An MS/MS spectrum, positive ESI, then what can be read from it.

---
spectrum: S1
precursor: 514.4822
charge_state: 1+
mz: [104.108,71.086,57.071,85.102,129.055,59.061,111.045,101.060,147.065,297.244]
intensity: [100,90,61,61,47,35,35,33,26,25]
assignment: [null,"C5H11+","C4H9+","C6H13+","C6H9O3+",null,"C6H7O2+","C5H9O2+","C6H11O4+",null]
Assignment: Composition C31H64NO4+; not identified further. RT = 243 s

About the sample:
Species: Homo sapiens
MS platform: Q-Exactive
Preparation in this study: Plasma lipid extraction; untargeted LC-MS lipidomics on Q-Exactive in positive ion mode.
Method: positive mode LC-MS, Q-Exactive
Material: plasma
Clinical group: normal control
Project: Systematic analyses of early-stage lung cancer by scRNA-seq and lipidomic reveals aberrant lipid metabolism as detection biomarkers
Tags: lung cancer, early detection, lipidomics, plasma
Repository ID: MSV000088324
